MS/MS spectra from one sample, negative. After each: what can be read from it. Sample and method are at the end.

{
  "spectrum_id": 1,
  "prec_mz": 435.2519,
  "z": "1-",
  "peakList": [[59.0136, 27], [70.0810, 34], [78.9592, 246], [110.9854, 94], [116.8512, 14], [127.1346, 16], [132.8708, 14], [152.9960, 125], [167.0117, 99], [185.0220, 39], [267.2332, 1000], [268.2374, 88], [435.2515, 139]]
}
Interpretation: Lipid LPA 18:1 (C21H41O7P, [M-H]-); chains and positions are not fixed. Estimated probability 0.93. Energy setting: 27.5.
Assigned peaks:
  78.9592 O3P-
  110.9854 CH4O4P-
  152.9960 C3H6O5P-
  167.0117 C4H8O5P-
  267.2332 C17H31O2- loss of C4H9O5P
  435.2515 C21H40O7P- precursor

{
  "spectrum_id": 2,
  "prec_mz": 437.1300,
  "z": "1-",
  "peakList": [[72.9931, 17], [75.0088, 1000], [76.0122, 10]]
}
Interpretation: Composition C17H25O13-; not identified further. Estimated probability 0.93. Energy setting: 27.5.
Assigned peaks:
  75.0088 C2H3O3-

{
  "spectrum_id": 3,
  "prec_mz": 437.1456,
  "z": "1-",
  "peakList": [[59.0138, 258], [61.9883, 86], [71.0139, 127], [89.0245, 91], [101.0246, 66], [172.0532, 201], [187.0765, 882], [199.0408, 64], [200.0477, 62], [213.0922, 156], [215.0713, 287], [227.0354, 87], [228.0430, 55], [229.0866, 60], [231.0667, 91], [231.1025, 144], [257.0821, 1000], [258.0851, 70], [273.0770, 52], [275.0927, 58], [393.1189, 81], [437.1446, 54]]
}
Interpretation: C21H25O10-; most likely C21H26O10 as [M-H]-. No structure assigned. Estimated probability 0.99. Energy setting: 27.5.
Assigned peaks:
  59.0138 C2H3O2-
  71.0139 C3H3O2-
  89.0245 C3H5O3-
  101.0246 C4H5O3-
  172.0532 C11H8O2-•
  187.0765 C12H11O2-
  199.0408 C12H7O3-
  213.0922 C14H13O2-
  215.0713 C13H11O3-
  227.0354 C13H7O4-
  229.0866 C14H13O3-
  231.0667 C13H11O4-
  231.1025 C14H15O3-
  257.0821 C15H13O4- loss of C6H12O6
  273.0770 C15H13O5- loss of C6H12O5
  275.0927 C15H15O5- loss of C6H10O5
  393.1189 C19H21O9- loss of C2H4O
  437.1446 C21H25O10- precursor

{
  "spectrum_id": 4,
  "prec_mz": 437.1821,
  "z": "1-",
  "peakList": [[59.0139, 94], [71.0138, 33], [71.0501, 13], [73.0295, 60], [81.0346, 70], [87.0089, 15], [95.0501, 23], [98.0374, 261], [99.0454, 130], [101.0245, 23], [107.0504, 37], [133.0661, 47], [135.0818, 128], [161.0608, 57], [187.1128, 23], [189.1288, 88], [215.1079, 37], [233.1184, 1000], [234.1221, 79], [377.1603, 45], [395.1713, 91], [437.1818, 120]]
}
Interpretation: C22H29O9-; most likely C22H30O9 as [M-H]-. No structure assigned. Estimated probability 0.99. Energy setting: 27.5.
Assigned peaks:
  59.0139 C2H3O2-
  73.0295 C3H5O2-
  81.0346 C5H5O-
  99.0454 C5H7O2-
  133.0661 C9H9O-
  135.0818 C9H11O-
  161.0608 C10H9O2-
  189.1288 C13H17O-
  233.1184 C14H17O3-
  377.1603 C20H25O7- loss of C2H4O2
  395.1713 C20H27O8- loss of C2H2O
  437.1818 C22H29O9- precursor

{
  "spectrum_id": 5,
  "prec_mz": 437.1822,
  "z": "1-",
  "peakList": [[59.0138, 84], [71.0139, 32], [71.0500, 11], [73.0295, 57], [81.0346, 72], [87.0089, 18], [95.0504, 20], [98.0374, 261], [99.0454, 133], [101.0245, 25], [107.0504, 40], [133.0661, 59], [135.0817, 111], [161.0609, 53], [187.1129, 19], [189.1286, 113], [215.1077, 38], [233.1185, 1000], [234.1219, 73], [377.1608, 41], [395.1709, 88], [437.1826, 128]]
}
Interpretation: C22H29O9-; most likely C22H30O9 as [M-H]-. No structure assigned. Estimated probability 0.99. Energy setting: 27.5.
Assigned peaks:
  59.0138 C2H3O2-
  73.0295 C3H5O2-
  81.0346 C5H5O-
  99.0454 C5H7O2-
  107.0504 C7H7O-
  133.0661 C9H9O-
  135.0817 C9H11O-
  161.0609 C10H9O2-
  189.1286 C13H17O-
  233.1185 C14H17O3-
  377.1608 C20H25O7- loss of C2H4O2
  395.1709 C20H27O8- loss of C2H2O
  437.1826 C22H29O9- precursor

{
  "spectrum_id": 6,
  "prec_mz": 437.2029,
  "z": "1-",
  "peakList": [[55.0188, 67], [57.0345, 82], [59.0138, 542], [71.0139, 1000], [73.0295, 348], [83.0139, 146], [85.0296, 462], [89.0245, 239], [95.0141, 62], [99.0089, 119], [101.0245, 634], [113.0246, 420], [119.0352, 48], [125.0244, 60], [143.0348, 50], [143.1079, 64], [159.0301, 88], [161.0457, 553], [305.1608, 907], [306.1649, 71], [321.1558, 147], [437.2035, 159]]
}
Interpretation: Level 3: related to the [M-H]- ion of 1-Octen-3-yl primeveroside, C=CC(CCCCC)OC1OC(COC2OCC(O)C(O)C2O)C(O)C(O)C1O, with +O (+15.9949 Da). So [M-H]- of C19H34O11. Likely change: an extra oxygen (hydroxylated or oxidized form). Energy setting: 27.5.
Assigned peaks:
  57.0345 C3H5O-
  59.0138 C2H3O2-
  71.0139 C3H3O2-
  73.0295 C3H5O2-
  83.0139 C4H3O2-
  85.0296 C4H5O2-
  89.0245 C3H5O3-
  95.0141 C5H3O2-
  99.0089 C4H3O3-
  101.0245 C4H5O3-
  113.0246 C5H5O3-
  119.0352 C4H7O4-
  125.0244 C6H5O3-
  143.0348 C6H7O4-
  143.1079 C8H15O2-
  159.0301 C6H7O5-
  161.0457 C6H9O5-
  305.1608 C14H25O7- loss of C5H8O4
  437.2035 C19H33O11- precursor

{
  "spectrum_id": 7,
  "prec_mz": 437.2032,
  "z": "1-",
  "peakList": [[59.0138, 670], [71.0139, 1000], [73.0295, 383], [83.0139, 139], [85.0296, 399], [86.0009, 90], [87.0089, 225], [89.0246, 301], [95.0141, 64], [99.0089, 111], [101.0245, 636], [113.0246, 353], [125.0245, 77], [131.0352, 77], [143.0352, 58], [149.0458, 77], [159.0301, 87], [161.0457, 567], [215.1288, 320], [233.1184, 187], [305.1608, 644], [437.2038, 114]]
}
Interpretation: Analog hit: 1-Octen-3-yl primeveroside | C=CC(CCCCC)OC1OC(COC2OCC(O)C(O)C2O)C(O)C(O)C1O | [M-H]- | delta +15.9949 | +O. Formula C19H34O11, [M-H]-. Probably an extra oxygen (hydroxylated or oxidized form); the site is not known. The link is tentative. Energy setting: 27.5.
Assigned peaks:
  59.0138 C2H3O2-
  71.0139 C3H3O2-
  73.0295 C3H5O2-
  83.0139 C4H3O2-
  85.0296 C4H5O2-
  87.0089 C3H3O3-
  89.0246 C3H5O3-
  95.0141 C5H3O2-
  99.0089 C4H3O3-
  101.0245 C4H5O3-
  113.0246 C5H5O3-
  125.0245 C6H5O3-
  131.0352 C5H7O4-
  143.0352 C6H7O4-
  149.0458 C5H9O5-
  159.0301 C6H7O5-
  161.0457 C6H9O5-
  305.1608 C14H25O7- loss of C5H8O4
  437.2038 C19H33O11- precursor

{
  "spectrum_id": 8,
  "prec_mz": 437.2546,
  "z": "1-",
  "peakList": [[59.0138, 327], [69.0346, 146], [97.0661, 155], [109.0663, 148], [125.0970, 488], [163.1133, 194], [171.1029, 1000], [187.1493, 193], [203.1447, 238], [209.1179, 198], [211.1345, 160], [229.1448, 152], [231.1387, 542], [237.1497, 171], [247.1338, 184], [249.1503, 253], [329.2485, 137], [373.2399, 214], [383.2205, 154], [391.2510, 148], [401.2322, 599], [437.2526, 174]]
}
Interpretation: Composition C24H37O7-; not identified further. Estimated probability 1.00. Energy setting: 27.5.
Assigned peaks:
  59.0138 C2H3O2-
  69.0346 C4H5O-
  97.0661 C6H9O-
  109.0663 C7H9O-
  125.0970 C8H13O-
  163.1133 C11H15O-
  171.1029 C9H15O3-
  187.1493 C14H19-
  203.1447 C14H19O-
  209.1179 C12H17O3-
  211.1345 C12H19O3-
  229.1448 C12H21O4-
  231.1387 C15H19O2-
  237.1497 C14H21O3-
  247.1338 C15H19O3- loss of C9H18O4
  249.1503 C15H21O3- loss of C9H16O4
  329.2485 C22H33O2- loss of C2H4O5
  373.2399 C23H33O4- loss of CH2O2 + H2O
  437.2526 C24H37O7- precursor

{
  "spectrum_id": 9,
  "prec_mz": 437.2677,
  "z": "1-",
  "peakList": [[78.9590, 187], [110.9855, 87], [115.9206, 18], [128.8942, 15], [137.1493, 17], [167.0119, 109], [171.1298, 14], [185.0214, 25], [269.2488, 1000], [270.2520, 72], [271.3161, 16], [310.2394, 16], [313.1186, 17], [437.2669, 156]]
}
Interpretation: C21H42O7P-; most likely C21H43O7P as [M-H]-. No structure assigned. Likely class: Glycerophospholipids. Estimated probability 0.99. Energy setting: 27.5.
Structure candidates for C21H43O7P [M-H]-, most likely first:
  CCCCCCCCCCCCCCCCC(=O)OCC(O)COP(=O)(O)OC (in silico): 15%
  CCCCCCCCCCCCCCCCC(=O)OC(CO)COP(=O)(O)OC (in silico): 3%
  something else: 82%
Assigned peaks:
  78.9590 O3P-
  110.9855 CH4O4P-
  167.0119 C4H8O5P-
  269.2488 C17H33O2- loss of C4H9O5P
  437.2669 C21H42O7P- precursor

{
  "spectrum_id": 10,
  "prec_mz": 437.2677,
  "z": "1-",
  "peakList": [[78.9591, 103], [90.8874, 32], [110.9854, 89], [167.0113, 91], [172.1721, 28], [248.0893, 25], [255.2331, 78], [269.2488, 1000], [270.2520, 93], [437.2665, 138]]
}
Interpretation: C21H42O7P-; most likely C21H43O7P as [M-H]-. No structure assigned. Likely class: Glycerophospholipids. Estimated probability 0.99. Energy setting: 27.5.
Structure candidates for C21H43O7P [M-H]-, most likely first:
  CCCCCCCCCCCCCCCCC(=O)OCC(O)COP(=O)(O)OC (in silico): 15%
  CCCCCCCCCCCCCCCCC(=O)OC(CO)COP(=O)(O)OC (in silico): 3%
  something else: 82%
Assigned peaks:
  78.9591 O3P-
  110.9854 CH4O4P-
  167.0113 C4H8O5P-
  255.2331 C16H31O2- loss of C5H11O5P
  269.2488 C17H33O2- loss of C4H9O5P
  437.2665 C21H42O7P- precursor

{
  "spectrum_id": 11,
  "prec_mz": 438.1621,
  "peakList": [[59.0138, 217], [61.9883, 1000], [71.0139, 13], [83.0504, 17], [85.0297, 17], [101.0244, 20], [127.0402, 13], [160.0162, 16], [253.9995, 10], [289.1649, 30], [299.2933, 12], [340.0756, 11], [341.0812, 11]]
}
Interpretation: Unknown. Energy setting: 27.5.

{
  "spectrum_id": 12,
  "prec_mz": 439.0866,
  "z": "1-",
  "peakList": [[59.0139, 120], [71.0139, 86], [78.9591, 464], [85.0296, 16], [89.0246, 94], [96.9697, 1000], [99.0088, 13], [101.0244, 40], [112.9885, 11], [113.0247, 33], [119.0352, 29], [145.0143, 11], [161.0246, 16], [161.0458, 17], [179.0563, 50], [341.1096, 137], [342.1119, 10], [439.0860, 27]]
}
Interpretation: C12H24O15P-; most likely C12H25O15P as [M-H]-. No structure assigned. Estimated probability 0.94. Energy setting: 27.5.
Structure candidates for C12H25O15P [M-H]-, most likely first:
  O=P(O)(O)OC(O)C(O)C(O)C(O)C(O)COC1OC(CO)C(O)C(O)C1O (in silico): 7%
  O=P(O)(O)OCC(O)C(O)C(O)C(O)C(O)OCC1OC(O)C(O)C(O)C1O (in silico): 3%
  something else: 90%
Assigned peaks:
  59.0139 C2H3O2-
  71.0139 C3H3O2-
  78.9591 O3P-
  89.0246 C3H5O3-
  96.9697 H2O4P-
  101.0244 C4H5O3-
  179.0563 C6H11O6-
  341.1096 C12H21O11- loss of H3PO4
  439.0860 C12H24O15P- precursor

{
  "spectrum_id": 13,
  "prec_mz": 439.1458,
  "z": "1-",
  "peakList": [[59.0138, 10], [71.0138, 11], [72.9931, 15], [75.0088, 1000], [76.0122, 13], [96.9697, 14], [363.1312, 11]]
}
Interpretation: Best ion formula, uncertain: C17H27O13-. Estimated probability 0.57. Energy setting: 27.5.
Assigned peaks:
  75.0088 C2H3O3-

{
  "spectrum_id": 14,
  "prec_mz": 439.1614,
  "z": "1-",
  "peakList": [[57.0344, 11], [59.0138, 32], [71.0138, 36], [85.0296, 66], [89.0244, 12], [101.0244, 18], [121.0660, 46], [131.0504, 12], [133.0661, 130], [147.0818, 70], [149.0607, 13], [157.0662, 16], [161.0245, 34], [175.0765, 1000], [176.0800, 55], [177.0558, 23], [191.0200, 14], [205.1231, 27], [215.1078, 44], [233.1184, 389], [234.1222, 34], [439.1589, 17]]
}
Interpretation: Best ion formula, uncertain: C21H27O10-. Estimated probability 0.88. Energy setting: 27.5.
Assigned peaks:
  85.0296 C4H5O2-
  121.0660 C8H9O-
  133.0661 C9H9O-
  147.0818 C10H11O-
  175.0765 C11H11O2-
  215.1078 C14H15O2-
  233.1184 C14H17O3-
  439.1589 C21H27O10- precursor

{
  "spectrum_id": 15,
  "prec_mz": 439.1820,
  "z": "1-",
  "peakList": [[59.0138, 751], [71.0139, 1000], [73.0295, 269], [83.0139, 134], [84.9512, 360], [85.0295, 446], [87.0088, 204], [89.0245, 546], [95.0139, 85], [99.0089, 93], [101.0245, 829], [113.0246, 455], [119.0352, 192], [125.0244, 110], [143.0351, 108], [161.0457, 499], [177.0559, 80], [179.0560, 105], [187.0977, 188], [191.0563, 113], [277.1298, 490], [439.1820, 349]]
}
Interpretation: Composition C18H31O12-; not identified further. Estimated probability 1.00. Energy setting: 27.5.
Assigned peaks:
  59.0138 C2H3O2-
  71.0139 C3H3O2-
  73.0295 C3H5O2-
  83.0139 C4H3O2-
  85.0295 C4H5O2-
  87.0088 C3H3O3-
  89.0245 C3H5O3-
  95.0139 C5H3O2-
  99.0089 C4H3O3-
  101.0245 C4H5O3-
  113.0246 C5H5O3-
  119.0352 C4H7O4-
  125.0244 C6H5O3-
  143.0351 C6H7O4-
  161.0457 C6H9O5-
  177.0559 C10H9O3-
  179.0560 C6H11O6-
  187.0977 C9H15O4-
  191.0563 C7H11O6-
  277.1298 C12H21O7- loss of C6H10O5
  439.1820 C18H31O12- precursor

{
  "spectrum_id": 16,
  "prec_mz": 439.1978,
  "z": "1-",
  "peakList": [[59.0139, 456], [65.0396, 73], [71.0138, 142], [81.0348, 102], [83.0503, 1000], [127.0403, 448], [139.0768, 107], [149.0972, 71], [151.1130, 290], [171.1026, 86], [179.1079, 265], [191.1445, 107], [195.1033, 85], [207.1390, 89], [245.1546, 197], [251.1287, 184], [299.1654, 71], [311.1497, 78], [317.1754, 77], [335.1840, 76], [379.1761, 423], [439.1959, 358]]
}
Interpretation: Composition C22H31O9-; not identified further. Estimated probability 0.97. Energy setting: 27.5.
Assigned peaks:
  59.0139 C2H3O2-
  65.0396 C5H5-
  71.0138 C3H3O2-
  81.0348 C5H5O-
  83.0503 C5H7O-
  127.0403 C6H7O3-
  139.0768 C8H11O2-
  149.0972 C10H13O-
  151.1130 C10H15O-
  171.1026 C9H15O3-
  179.1079 C11H15O2-
  191.1445 C13H19O-
  195.1033 C11H15O3-
  207.1390 C13H19O2-
  245.1546 C16H21O2- loss of C6H10O7
  251.1287 C14H19O4- loss of C8H12O5
  299.1654 C19H23O3- loss of C3H8O6
  311.1497 C16H23O6- loss of C6H8O3
  317.1754 C19H25O4- loss of C3H6O5
  379.1761 C20H27O7- loss of C2H4O2
  439.1959 C22H31O9- precursor

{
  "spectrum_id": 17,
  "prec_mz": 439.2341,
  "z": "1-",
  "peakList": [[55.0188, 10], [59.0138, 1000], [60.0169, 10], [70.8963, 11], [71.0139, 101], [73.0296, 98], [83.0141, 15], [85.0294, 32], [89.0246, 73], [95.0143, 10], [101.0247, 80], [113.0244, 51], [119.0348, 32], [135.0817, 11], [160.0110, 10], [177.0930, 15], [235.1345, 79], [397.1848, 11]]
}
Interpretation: C23H35O8-; most likely C23H36O8 as [M-H]-. No structure assigned. Likely class: Prenol lipids. Estimated probability 0.96. Energy setting: 27.5.
Assigned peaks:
  59.0138 C2H3O2-
  71.0139 C3H3O2-
  73.0296 C3H5O2-
  89.0246 C3H5O3-
  101.0247 C4H5O3-
  113.0244 C5H5O3-
  235.1345 C14H19O3-

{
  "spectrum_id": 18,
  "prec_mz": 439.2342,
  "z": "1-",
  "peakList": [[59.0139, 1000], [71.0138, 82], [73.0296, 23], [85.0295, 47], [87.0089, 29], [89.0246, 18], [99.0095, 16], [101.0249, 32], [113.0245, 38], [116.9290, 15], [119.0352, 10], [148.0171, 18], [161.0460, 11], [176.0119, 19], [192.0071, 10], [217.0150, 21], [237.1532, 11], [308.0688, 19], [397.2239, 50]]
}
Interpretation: C23H35O8-; most likely C23H36O8 as [M-H]-. No structure assigned. Estimated probability 0.97. Energy setting: 27.5.
Assigned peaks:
  59.0139 C2H3O2-
  71.0138 C3H3O2-
  85.0295 C4H5O2-
  397.2239 C21H33O7- loss of C2H2O

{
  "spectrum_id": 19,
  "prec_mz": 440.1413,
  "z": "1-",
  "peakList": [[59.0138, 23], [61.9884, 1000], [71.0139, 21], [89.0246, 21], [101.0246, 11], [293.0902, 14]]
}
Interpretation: Formula only (level 4): ion C16H26NO13-; adduct uncertain. Energy setting: 27.5.

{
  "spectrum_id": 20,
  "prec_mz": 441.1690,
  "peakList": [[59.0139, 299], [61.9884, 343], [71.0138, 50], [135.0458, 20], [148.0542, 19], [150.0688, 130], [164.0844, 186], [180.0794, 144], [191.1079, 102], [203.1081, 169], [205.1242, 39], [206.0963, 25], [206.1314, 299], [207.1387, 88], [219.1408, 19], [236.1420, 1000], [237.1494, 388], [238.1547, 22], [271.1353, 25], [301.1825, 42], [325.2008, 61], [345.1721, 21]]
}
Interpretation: No confident match or formula. Energy setting: 27.5.

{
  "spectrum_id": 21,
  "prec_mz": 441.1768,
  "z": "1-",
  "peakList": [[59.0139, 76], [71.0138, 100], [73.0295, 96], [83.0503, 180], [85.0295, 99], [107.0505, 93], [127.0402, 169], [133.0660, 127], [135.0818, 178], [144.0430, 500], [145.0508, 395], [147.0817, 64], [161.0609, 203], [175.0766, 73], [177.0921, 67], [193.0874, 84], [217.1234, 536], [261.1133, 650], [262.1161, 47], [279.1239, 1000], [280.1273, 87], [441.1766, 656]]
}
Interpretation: C21H29O10-; most likely C21H30O10 as [M-H]-. No structure assigned. Estimated probability 0.99. Energy setting: 27.5.
Assigned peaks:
  59.0139 C2H3O2-
  71.0138 C3H3O2-
  73.0295 C3H5O2-
  83.0503 C5H7O-
  85.0295 C4H5O2-
  107.0505 C7H7O-
  127.0402 C6H7O3-
  133.0660 C9H9O-
  135.0818 C9H11O-
  145.0508 C6H9O4-
  147.0817 C10H11O-
  161.0609 C10H9O2-
  175.0766 C11H11O2-
  177.0921 C11H13O2-
  193.0874 C11H13O3-
  217.1234 C14H17O2-
  261.1133 C15H17O4- loss of C6H12O6
  279.1239 C15H19O5- loss of C6H10O5
  441.1766 C21H29O10- precursor

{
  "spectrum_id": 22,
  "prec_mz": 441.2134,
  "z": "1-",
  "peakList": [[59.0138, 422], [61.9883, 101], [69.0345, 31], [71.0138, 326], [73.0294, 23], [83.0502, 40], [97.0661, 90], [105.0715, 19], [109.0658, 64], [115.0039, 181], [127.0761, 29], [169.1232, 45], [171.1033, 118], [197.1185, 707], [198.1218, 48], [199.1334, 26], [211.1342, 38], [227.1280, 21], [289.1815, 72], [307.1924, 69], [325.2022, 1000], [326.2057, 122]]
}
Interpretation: Best ion formula, uncertain: C22H33O9-. Estimated probability 0.63. Energy setting: 27.5.
Assigned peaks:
  59.0138 C2H3O2-
  71.0138 C3H3O2-
  83.0502 C5H7O-
  97.0661 C6H9O-
  109.0658 C7H9O-
  115.0039 C4H3O4-
  169.1232 C10H17O2-
  171.1033 C9H15O3-
  197.1185 C11H17O3-
  289.1815 C18H25O3- loss of C4H8O6
  307.1924 C18H27O4- loss of C4H6O5
  325.2022 C18H29O5- loss of C4H4O4

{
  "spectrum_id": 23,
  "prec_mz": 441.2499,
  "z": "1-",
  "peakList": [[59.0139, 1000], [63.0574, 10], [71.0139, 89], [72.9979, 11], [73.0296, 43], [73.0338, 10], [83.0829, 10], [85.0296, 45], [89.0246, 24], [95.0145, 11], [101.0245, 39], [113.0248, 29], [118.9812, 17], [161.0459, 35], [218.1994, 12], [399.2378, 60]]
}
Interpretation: C23H37O8-; most likely C23H38O8 as [M-H]-. No structure assigned. Estimated probability 0.92. Energy setting: 27.5.
Assigned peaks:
  59.0139 C2H3O2-
  71.0139 C3H3O2-
  73.0296 C3H5O2-
  85.0296 C4H5O2-

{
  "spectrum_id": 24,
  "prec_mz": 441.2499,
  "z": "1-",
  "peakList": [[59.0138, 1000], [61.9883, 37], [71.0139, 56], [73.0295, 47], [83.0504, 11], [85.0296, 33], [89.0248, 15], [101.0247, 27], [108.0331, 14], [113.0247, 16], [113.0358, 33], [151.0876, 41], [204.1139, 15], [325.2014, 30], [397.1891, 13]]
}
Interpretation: C23H37O8-; most likely C23H38O8 as [M-H]-. No structure assigned. Estimated probability 0.92. Energy setting: 27.5.
Assigned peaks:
  59.0138 C2H3O2-
  71.0139 C3H3O2-
  73.0295 C3H5O2-

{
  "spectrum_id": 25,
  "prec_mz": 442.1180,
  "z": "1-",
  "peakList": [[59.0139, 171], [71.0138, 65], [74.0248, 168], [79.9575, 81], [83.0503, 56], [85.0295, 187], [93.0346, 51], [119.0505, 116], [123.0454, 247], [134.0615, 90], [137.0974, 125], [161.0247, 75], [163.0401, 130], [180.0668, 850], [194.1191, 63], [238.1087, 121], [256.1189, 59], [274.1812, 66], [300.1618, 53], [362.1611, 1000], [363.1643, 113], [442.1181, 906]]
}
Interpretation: C19H24NO9S- fits the precursor and fragments; [M-H]- of C19H25NO9S. Structure not assigned. Energy setting: 27.5.
Assigned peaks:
  59.0139 C2H3O2-
  71.0138 C3H3O2-
  74.0248 C2H4NO2-
  83.0503 C5H7O-
  85.0295 C4H5O2-
  93.0346 C6H5O-
  119.0505 C8H7O-
  123.0454 C7H7O2-
  134.0615 C8H8NO-
  137.0974 C9H13O-
  161.0247 C9H5O3-
  163.0401 C9H7O3-
  180.0668 C9H10NO3-
  194.1191 C11H16NO2-
  238.1087 C12H16NO4-
  256.1189 C12H18NO5- loss of C7H6O4S
  274.1812 C17H24NO2- loss of C2O7S
  300.1618 C18H22NO3- loss of CH2O6S
  362.1611 C19H24NO6- loss of SO3
  442.1181 C19H24NO9S- precursor

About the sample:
Species named by the depositors: Leonurus japonicus
Acquired on: Q Exactive
Data set: Reference metabolome of Leonurus japonicus, several tissues, redundant spectra removed
